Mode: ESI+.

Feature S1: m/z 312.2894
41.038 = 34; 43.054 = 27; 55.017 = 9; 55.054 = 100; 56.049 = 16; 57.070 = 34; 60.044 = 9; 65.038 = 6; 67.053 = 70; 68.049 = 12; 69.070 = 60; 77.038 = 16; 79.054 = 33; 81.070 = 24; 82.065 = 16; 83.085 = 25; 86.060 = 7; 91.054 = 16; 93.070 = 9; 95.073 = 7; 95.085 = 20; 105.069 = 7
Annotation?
C19H38NO2+; most likely C19H37NO2 as [M+H]+. No structure assigned. Confidence 0.92. Elutes at 572 s.
Annotated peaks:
  105.069: C8H9+
  95.085: C7H11+
  93.070: C7H9+
  91.054: C7H7+
  86.060: C4H8NO+
  83.085: C6H11+
  82.065: C5H8N+
  81.070: C6H9+
  79.054: C6H7+
  77.038: C6H5+
  69.070: C5H9+
  68.049: C4H6N+
  67.053: C5H7+
  65.038: C5H5+
  60.044: C2H6NO+
  57.070: C4H9+
  56.049: C3H6N+
  55.054: C4H7+
  43.054: C3H7+
  41.038: C3H5+

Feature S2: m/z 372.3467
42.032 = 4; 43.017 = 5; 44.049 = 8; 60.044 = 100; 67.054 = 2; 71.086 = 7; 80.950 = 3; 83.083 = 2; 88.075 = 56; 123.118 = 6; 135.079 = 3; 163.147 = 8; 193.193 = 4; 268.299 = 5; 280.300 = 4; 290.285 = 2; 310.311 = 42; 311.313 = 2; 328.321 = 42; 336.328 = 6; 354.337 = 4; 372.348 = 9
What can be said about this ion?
Ion formula probably C22H46NO3+. Confidence 0.75. Elutes at 650 s.
Annotated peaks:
  372.348: C22H46NO3+ precursor
  328.321: C20H42NO2+ (C2H4O lost)
  268.299: C18H38N+
  163.147: C12H19+
  88.075: C4H10NO+
  71.086: C5H11+
  60.044: C2H6NO+
  44.049: C2H6N+
  43.017: C2H3O+

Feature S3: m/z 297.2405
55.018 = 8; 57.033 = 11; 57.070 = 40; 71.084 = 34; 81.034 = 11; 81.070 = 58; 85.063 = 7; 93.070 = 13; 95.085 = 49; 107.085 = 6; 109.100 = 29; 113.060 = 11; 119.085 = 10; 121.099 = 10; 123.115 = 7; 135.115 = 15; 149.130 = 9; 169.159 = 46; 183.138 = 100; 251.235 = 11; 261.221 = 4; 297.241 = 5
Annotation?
Ion formula C18H33O3+; adduct and structure open. Confidence 1.00. Elutes at 695 s.
Annotated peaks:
  297.241: C18H33O3+ precursor
  261.221: C18H29O+ (2 H2O lost)
  251.235: C17H31O+ (CH2O2 lost)
  183.138: C11H19O2+
  169.159: C11H21O+
  119.085: C9H11+
  113.060: C6H9O2+
  109.100: C8H13+
  107.085: C8H11+
  95.085: C7H11+
  93.070: C7H9+
  81.070: C6H9+
  81.034: C5H5O+
  71.084: C5H11+
  57.070: C4H9+
  57.033: C3H5O+
  55.018: C3H3O+

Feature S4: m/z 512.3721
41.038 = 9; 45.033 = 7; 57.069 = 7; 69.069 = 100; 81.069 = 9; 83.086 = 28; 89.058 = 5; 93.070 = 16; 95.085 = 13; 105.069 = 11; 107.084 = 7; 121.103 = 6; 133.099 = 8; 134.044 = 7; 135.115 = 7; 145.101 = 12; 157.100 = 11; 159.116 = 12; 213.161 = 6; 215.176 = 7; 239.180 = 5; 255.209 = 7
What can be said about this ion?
Ion formula C32H50NO4+; adduct and structure open. Class: Steroids and steroid derivatives. Confidence 0.96. Elutes at 720 s.
Annotated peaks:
  239.180: C18H23+
  159.116: C12H15+
  157.100: C12H13+
  145.101: C11H13+
  134.044: C4H8NO4+
  105.069: C8H9+
  95.085: C7H11+
  93.070: C7H9+
  83.086: C6H11+
  81.069: C6H9+
  69.069: C5H9+
  57.069: C4H9+
  45.033: C2H5O+
  41.038: C3H5+

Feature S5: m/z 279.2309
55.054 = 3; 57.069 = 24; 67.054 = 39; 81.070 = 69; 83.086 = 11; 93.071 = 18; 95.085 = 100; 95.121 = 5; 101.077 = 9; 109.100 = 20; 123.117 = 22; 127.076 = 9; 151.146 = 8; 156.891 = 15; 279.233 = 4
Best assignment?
Ion formula C18H31O2+; adduct and structure open. Class: Fatty Acyls. Confidence 1.00. Elutes at 746 s.
Annotated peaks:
  279.233: C18H31O2+ precursor
  123.117: C9H15+
  109.100: C8H13+
  95.085: C7H11+
  83.086: C6H11+
  81.070: C6H9+
  67.054: C5H7+
  57.069: C4H9+

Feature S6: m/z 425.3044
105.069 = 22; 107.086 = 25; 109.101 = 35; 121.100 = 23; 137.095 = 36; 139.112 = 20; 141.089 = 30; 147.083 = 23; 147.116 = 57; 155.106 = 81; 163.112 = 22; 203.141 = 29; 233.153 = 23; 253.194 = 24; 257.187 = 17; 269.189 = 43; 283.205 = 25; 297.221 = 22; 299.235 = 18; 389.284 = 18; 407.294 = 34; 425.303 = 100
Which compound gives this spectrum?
Ion formula C28H41O3+; adduct and structure open. Confidence 0.96. Elutes at 757 s.
Annotated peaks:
  425.303: C28H41O3+ precursor
  407.294: C28H39O2+ (H2O lost)
  389.284: C28H37O+ (2 H2O lost)
  299.235: C21H31O+
  297.221: C21H29O+
  283.205: C20H27O+
  269.189: C19H25O+
  253.194: C19H25+
  233.153: C15H21O2+
  163.112: C11H15O+
  155.106: C9H15O2+
  147.116: C11H15+
  139.112: C9H15O+
  121.100: C9H13+
  109.101: C8H13+
  105.069: C8H9+

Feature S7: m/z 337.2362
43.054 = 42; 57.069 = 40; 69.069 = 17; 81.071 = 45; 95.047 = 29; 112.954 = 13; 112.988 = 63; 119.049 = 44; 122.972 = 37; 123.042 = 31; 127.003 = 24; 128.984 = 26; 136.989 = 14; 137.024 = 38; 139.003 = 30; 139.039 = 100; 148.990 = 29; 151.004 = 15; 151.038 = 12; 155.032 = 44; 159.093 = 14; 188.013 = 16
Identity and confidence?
Ion formula C20H33O4+; adduct and structure open. Confidence 0.91. Elutes at 781 s.
Annotated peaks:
  155.032: C7H7O4+
  151.038: C8H7O3+
  139.039: C7H7O3+
  137.024: C7H5O3+
  119.049: C8H7O+
  69.069: C5H9+
  57.069: C4H9+
  43.054: C3H7+

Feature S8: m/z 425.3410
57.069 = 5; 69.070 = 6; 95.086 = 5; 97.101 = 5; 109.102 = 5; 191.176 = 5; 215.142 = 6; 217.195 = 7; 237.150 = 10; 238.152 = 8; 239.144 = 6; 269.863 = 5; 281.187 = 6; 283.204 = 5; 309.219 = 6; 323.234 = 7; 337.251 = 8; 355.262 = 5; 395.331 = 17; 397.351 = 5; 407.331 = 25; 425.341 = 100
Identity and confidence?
Ion formula C29H45O2+; adduct and structure open. Class: Steroids and steroid derivatives. Confidence 0.97. Elutes at 792 s.
Annotated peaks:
  425.341: C29H45O2+ precursor
  407.331: C29H43O+ (H2O lost)
  395.331: C28H43O+ (CH2O lost)
  355.262: C24H35O2+ (C5H10 lost)
  337.251: C24H33O+ (C5H12O lost)
  309.219: C22H29O+
  283.204: C20H27O+
  217.195: C16H25+
  215.142: C15H19O+
  97.101: C7H13+
  95.086: C7H11+
  69.070: C5H9+
  57.069: C4H9+

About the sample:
Organism or sample type: Aspergillus section Flavi
Acquired on: Agilent Quadrupole Time-of-Flight LC/MS
Extract: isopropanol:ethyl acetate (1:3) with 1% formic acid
Material: agar culture plugs
Time: 7 days
Medium: Czapek yeast agar (CYA)
Data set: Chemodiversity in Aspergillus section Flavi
